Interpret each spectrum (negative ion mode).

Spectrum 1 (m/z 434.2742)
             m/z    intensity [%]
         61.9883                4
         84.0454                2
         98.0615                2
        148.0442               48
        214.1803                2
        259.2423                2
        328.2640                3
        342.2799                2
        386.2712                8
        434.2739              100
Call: Ion C25H40NO3S-, likely [M-H]- of C25H41NO3S; structure open. Class: Carboxylic acids and derivatives. Estimated probability 0.95. Elutes at 5.7 min. CE 28.
Assigned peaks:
- 434.2739 precursor
- 386.2712 C24H36NO3- loss of CH4S
- 328.2640 C22H34NO-
- 148.0442 C5H10NO2S-

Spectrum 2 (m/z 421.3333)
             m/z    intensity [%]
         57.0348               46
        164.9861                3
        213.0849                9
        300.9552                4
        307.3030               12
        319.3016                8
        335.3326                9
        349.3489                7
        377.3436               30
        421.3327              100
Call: Ion C26H45O4-, likely [M-H]- of C26H46O4; structure open. Estimated probability 0.95. Elutes at 5.6 min. CE 28.
Assigned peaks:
- 421.3327 precursor
- 377.3436 C25H45O2- loss of CO2
- 349.3489 C24H45O- loss of C2O3
- 335.3326 C23H43O- loss of C3H2O3
- 319.3016 C22H39O-
- 57.0348 C3H5O-

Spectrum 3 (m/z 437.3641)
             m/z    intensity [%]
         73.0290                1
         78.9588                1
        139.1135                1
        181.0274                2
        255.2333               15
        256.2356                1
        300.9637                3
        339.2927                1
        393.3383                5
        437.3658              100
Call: Composition C27H49O4-; not identified further. Estimated probability 0.99. Elutes at 5.5 min. CE 28.
Assigned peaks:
- 437.3658 precursor
- 393.3383 C25H45O3- loss of C2H4O
- 255.2333 C16H31O2-
- 139.1135 C9H15O-
- 73.0290 C3H5O2-

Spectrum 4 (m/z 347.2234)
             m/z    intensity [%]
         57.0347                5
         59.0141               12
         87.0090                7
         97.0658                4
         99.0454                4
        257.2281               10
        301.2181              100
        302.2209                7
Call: Composition C21H31O4-; not identified further. Estimated probability 1.00. Elutes at 5.8 min. CE 28.
Assigned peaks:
- 301.2181 C20H29O2- loss of CH2O2
- 257.2281 C19H29- loss of C2H2O4
- 99.0454 C5H7O2-
- 87.0090 C3H3O3-
- 59.0141 C2H3O2-
- 57.0347 C3H5O-

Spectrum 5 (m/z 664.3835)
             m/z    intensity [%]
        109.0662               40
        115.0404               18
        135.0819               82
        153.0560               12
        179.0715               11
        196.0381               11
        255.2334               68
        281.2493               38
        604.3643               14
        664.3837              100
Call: Composition C32H59NO11P-; not identified further. Estimated probability 0.95. Elutes at 5.6 min. CE 28.
Assigned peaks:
- 664.3837 precursor
- 604.3643 C30H55NO9P- loss of C2H4O2
- 281.2493 C18H33O2-
- 255.2334 C16H31O2-
- 196.0381 C5H11NO5P-
- 179.0715 C10H11O3-
- 153.0560 C8H9O3-
- 135.0819 C9H11O-
- 115.0404 C5H7O3-
- 109.0662 C7H9O-

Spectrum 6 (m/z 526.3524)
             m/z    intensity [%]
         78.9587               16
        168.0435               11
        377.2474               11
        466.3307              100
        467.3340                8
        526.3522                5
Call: Ion C25H53NO8P-, likely [M+HCOO]- of C24H52NO6P; structure open. Estimated probability 0.98. Elutes at 5.7 min. CE 28.
Assigned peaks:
- 526.3522 precursor
- 466.3307 C23H49NO6P- loss of C2H4O2
- 377.2474 C19H38O5P-
- 168.0435 C4H11NO4P-
- 78.9587 O3P-

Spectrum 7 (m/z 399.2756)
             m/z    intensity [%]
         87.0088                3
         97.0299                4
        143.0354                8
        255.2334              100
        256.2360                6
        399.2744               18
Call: Composition C22H39O6-; not identified further. Estimated probability 1.00. Elutes at 5.9 min. CE 28.
Assigned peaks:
- 399.2744 precursor
- 255.2334 C16H31O2-
- 143.0354 C6H7O4-
- 97.0299 C5H5O2-

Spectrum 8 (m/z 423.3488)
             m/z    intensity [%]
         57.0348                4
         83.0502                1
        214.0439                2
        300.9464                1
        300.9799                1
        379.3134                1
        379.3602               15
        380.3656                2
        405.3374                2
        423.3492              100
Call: Ion C26H47O4-, likely [M-H]- of C26H48O4; structure open. Estimated probability 0.94. Elutes at 5.5 min. CE 28.
Assigned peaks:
- 423.3492 precursor
- 405.3374 C26H45O3- loss of H2O
- 379.3602 C25H47O2- loss of CO2
- 83.0502 C5H7O-
- 57.0348 C3H5O-

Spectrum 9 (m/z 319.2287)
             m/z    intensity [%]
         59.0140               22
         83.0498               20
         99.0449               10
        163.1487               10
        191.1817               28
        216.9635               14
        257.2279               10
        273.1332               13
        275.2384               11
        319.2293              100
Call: Composition C20H31O3-; not identified further. Estimated probability 1.00. Elutes at 5.1 min. CE 28.
Assigned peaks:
- 319.2293 precursor
- 275.2384 C19H31O- loss of CO2
- 257.2279 C19H29- loss of CH2O3
- 191.1817 C14H23-
- 163.1487 C12H19-
- 99.0449 C5H7O2-
- 83.0498 C5H7O-
- 59.0140 C2H3O2-

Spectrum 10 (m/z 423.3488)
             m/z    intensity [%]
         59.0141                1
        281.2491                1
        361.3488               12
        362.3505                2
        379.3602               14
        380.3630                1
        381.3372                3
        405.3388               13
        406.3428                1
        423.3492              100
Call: Ion C26H47O4-, likely [M-H]- of C26H48O4; structure open. Estimated probability 0.97. Elutes at 5.9 min. CE 28.
Assigned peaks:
- 423.3492 precursor
- 405.3388 C26H45O3- loss of H2O
- 381.3372 C24H45O3- loss of C2H2O
- 379.3602 C25H47O2- loss of CO2
- 361.3488 C25H45O- loss of CH2O3
- 281.2491 C18H33O2-
- 59.0141 C2H3O2-

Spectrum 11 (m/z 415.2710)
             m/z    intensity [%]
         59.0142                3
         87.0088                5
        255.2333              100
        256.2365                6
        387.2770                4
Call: Best ion formula, uncertain: C22H39O7-. Estimated probability 0.58. Elutes at 5.9 min. CE 28.
Assigned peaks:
- 255.2333 C16H31O2-
- 87.0088 C3H3O3-

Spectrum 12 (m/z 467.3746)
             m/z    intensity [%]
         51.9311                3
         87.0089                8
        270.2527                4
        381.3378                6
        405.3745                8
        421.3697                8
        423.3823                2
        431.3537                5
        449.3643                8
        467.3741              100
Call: Composition C28H51O5-; not identified further. Estimated probability 0.99. Elutes at 5.9 min. CE 28.
Assigned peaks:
- 467.3741 precursor
- 449.3643 C28H49O4- loss of H2O
- 431.3537 C28H47O3- loss of 2 H2O
- 421.3697 C27H49O3- loss of CH2O2
- 405.3745 C27H49O2- loss of CH2O3
- 381.3378 C24H45O3- loss of C4H6O2
- 87.0089 C3H3O3-

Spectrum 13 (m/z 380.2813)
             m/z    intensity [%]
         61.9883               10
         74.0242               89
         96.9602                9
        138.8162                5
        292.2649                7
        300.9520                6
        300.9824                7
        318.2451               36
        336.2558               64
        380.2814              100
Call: Composition C22H38NO4-; not identified further. Class: Carboxylic acids and derivatives. Estimated probability 1.00. Elutes at 5.2 min. CE 28.
Assigned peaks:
- 380.2814 precursor
- 336.2558 C20H34NO3- loss of C2H4O
- 318.2451 C20H32NO2- loss of C2H6O2
- 292.2649 C19H34NO- loss of C3H4O3
- 74.0242 C2H4NO2-

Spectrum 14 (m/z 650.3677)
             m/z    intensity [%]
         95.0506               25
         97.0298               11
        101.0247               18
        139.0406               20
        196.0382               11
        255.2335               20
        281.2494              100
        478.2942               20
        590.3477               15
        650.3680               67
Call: Composition C31H57NO11P-; not identified further. Estimated probability 0.96. Elutes at 5.6 min. CE 28.
Assigned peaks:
- 650.3680 precursor
- 590.3477 C29H53NO9P- loss of C2H4O2
- 478.2942 C23H45NO7P-
- 281.2494 C18H33O2-
- 255.2335 C16H31O2-
- 196.0382 C5H11NO5P-
- 139.0406 C7H7O3-
- 101.0247 C4H5O3-
- 97.0298 C5H5O2-
- 95.0506 C6H7O-

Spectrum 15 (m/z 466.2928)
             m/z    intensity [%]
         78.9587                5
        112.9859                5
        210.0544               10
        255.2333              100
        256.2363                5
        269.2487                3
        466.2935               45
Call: Ion C22H45NO7P-, likely [M-H]- of C22H46NO7P; structure open. Class: Glycerophospholipids. Estimated probability 0.96. Elutes at 5.4 min. CE 28.
Candidates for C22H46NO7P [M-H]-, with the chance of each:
- 0.20 CCCCCCCCCCCCCCCC(=O)OCC(O)COP(=O)(O)OCCNC (in silico)
- 0.05 1-(2-methoxy-5Z-hexadecenyl)-glycero-3-phosphoethanolamine, CCCCCCCCCCC=CCCC(COCC(O)COP(=O)(O)OCCN)OC
- 0.04 CCCCCCCCCCCCCCCC(=O)OCC(COP(=O)(O)OCCN)OC
- 0.71 not listed
Assigned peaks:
- 466.2935 precursor
- 255.2333 C16H31O2-
- 210.0544 C6H13NO5P-
- 78.9587 O3P-

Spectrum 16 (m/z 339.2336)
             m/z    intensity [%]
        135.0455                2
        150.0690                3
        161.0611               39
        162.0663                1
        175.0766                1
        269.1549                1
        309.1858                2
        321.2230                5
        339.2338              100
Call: Ion C23H31O2-, likely [M-H]- of C23H32O2; structure open. Estimated probability 0.98. Elutes at 5.8 min. CE 28.
Assigned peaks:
- 339.2338 precursor
- 321.2230 C23H29O- loss of H2O
- 309.1858 C21H25O2- loss of C2H6
- 161.0611 C10H9O2-
- 135.0455 C8H7O2-

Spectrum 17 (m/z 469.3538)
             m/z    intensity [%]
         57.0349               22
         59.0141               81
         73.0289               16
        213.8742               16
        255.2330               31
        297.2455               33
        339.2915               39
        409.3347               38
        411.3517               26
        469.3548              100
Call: Composition C27H49O6-; not identified further. Estimated probability 0.96. Elutes at 5.3 min. CE 28.
Assigned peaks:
- 469.3548 precursor
- 409.3347 C25H45O4- loss of C2H4O2
- 339.2915 C21H39O3-
- 255.2330 C16H31O2-
- 73.0289 C3H5O2-
- 59.0141 C2H3O2-
- 57.0349 C3H5O-

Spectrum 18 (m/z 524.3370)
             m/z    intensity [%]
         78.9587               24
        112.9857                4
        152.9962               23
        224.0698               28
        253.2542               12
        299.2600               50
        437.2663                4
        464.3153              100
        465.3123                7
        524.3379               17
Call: Composition C25H51NO8P-; not identified further. Class: Glycerophospholipids. Estimated probability 0.99. Elutes at 5.6 min. CE 28.
Assigned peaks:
- 524.3379 precursor
- 464.3153 C23H47NO6P- loss of C2H4O2
- 299.2600 C18H35O3-
- 253.2542 C17H33O-
- 224.0698 C7H15NO5P-
- 152.9962 C3H6O5P-
- 78.9587 O3P-

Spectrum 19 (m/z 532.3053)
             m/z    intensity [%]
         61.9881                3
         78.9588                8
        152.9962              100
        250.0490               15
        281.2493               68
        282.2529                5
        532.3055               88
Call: Best ion formula, uncertain: C26H47NO8P-. Estimated probability 0.68. Elutes at 5.1 min. CE 28.
Assigned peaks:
- 532.3055 precursor
- 281.2493 C18H33O2-
- 250.0490 C8H13NO6P-
- 152.9962 C3H6O5P-
- 78.9588 O3P-

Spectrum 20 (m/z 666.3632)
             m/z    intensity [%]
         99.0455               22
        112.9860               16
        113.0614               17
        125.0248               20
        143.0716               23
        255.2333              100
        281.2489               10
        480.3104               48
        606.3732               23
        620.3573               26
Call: Composition C31H57NO12P-; not identified further. Class: Glycerophospholipids. Estimated probability 1.00. Elutes at 5.5 min. CE 28.
Assigned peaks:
- 620.3573 C30H55NO10P- loss of CH2O2
- 480.3104 C23H47NO7P-
- 281.2489 C18H33O2-
- 255.2333 C16H31O2-
- 143.0716 C7H11O3-
- 125.0248 C6H5O3-
- 113.0614 C6H9O2-
- 99.0455 C5H7O2-

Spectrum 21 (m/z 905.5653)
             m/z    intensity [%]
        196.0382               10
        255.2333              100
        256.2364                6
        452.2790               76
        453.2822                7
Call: Composition C42H87N2O14P2-; not identified further. Estimated probability 0.95. Elutes at 5.4 min. CE 28.
Assigned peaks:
- 452.2790 C21H43NO7P-
- 255.2333 C16H31O2-
- 196.0382 C5H11NO5P-

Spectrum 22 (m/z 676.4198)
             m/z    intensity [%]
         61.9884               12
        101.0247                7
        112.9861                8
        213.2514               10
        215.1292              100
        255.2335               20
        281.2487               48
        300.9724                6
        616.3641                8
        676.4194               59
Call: Composition C34H63NO10P-; not identified further. Estimated probability 0.97. Elutes at 5.7 min. CE 28.
Assigned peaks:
- 676.4194 precursor
- 616.3641 C31H55NO9P- loss of C3H8O
- 281.2487 C18H33O2-
- 255.2335 C16H31O2-
- 215.1292 C11H19O4-
- 101.0247 C4H5O3-

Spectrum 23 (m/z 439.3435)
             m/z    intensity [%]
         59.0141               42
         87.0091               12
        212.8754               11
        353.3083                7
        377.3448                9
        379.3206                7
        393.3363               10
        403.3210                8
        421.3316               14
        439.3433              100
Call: Composition C26H47O5-; not identified further. Estimated probability 0.96. Elutes at 5.4 min. CE 28.
Assigned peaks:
- 439.3433 precursor
- 421.3316 C26H45O4- loss of H2O
- 403.3210 C26H43O3- loss of 2 H2O
- 87.0091 C3H3O3-
- 59.0141 C2H3O2-

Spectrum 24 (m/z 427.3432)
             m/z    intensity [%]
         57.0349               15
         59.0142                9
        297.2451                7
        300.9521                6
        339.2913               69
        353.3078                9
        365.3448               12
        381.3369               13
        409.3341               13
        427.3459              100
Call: Composition C25H47O5-; not identified further. Estimated probability 0.94. Elutes at 5.5 min. CE 28.
Assigned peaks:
- 427.3459 precursor
- 409.3341 C25H45O4- loss of H2O
- 381.3369 C24H45O3- loss of CH2O2
- 353.3078 C22H41O3- loss of C3H6O2
- 339.2913 C21H39O3- loss of C4H8O2
- 297.2451 C18H33O3-
- 59.0142 C2H3O2-
- 57.0349 C3H5O-

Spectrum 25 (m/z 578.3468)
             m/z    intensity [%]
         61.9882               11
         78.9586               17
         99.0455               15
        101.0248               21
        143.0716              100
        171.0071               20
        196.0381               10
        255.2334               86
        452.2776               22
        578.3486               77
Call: Formula only (level 4): ion C28H53NO9P-; adduct uncertain. Elutes at 5.8 min. CE 28.
Assigned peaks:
- 578.3486 precursor
- 452.2776 C21H43NO7P-
- 255.2334 C16H31O2-
- 196.0381 C5H11NO5P-
- 171.0071 C3H8O6P-
- 143.0716 C7H11O3-
- 101.0248 C4H5O3-
- 99.0455 C5H7O2-
- 78.9586 O3P-

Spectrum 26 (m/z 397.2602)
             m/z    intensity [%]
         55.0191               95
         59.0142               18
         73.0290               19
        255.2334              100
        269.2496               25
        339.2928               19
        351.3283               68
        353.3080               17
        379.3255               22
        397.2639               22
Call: Ion C22H37O6-, likely [M-H]- of C22H38O6; structure open. Estimated probability 0.90. Elutes at 5.8 min. CE 28.
Assigned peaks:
- 397.2639 precursor
- 269.2496 C17H33O2-
- 255.2334 C16H31O2-
- 73.0290 C3H5O2-
- 59.0142 C2H3O2-
- 55.0191 C3H3O-

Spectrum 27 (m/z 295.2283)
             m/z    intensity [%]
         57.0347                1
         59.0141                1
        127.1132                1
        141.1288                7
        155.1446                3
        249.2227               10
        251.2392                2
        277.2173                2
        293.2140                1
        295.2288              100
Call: FA 18:2;O, C18H32O3, [M-H]- (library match). Only the carbons, unsaturation and extra oxygens of the chain are known. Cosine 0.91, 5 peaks. Elutes at 5.4 min. CE 28.
Assigned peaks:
- 295.2288 precursor
- 277.2173 C18H29O2- loss of H2O
- 249.2227 C17H29O- loss of CH2O2
- 155.1446 C10H19O-
- 141.1288 C9H17O-
- 127.1132 C8H15O-

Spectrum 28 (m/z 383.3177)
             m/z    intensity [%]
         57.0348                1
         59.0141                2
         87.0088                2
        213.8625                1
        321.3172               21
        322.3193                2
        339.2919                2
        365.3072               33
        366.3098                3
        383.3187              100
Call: Ion C23H43O4-, likely [M-H]- of C23H44O4; structure open. Estimated probability 0.96. Elutes at 5.7 min. CE 28.
Assigned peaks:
- 383.3187 precursor
- 365.3072 C23H41O3- loss of H2O
- 339.2919 C21H39O3- loss of C2H4O
- 321.3172 C22H41O- loss of CH2O3
- 87.0088 C3H3O3-
- 59.0141 C2H3O2-
- 57.0348 C3H5O-

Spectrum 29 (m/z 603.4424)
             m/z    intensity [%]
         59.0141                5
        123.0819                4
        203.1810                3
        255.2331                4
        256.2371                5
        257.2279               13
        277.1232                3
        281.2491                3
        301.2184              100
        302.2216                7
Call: Composition C40H59O4-; not identified further. Class: Fatty Acyls. Estimated probability 0.99. Elutes at 5.7 min. CE 28.
Assigned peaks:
- 301.2184 C20H29O2-
- 257.2279 C19H29-
- 59.0141 C2H3O2-

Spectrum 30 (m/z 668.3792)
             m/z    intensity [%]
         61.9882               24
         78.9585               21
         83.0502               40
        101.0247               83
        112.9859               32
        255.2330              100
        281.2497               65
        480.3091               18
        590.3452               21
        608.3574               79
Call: Composition C31H59NO12P-; not identified further. Estimated probability 0.99. Elutes at 5.5 min. CE 28.
Assigned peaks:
- 608.3574 C29H55NO10P- loss of C2H4O2
- 480.3091 C23H47NO7P-
- 281.2497 C18H33O2-
- 255.2330 C16H31O2-
- 101.0247 C4H5O3-
- 83.0502 C5H7O-
- 78.9585 O3P-

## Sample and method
Source: Mus musculus
MS platform: Thermo Q Exactive HF hybrid Orbitrap
Run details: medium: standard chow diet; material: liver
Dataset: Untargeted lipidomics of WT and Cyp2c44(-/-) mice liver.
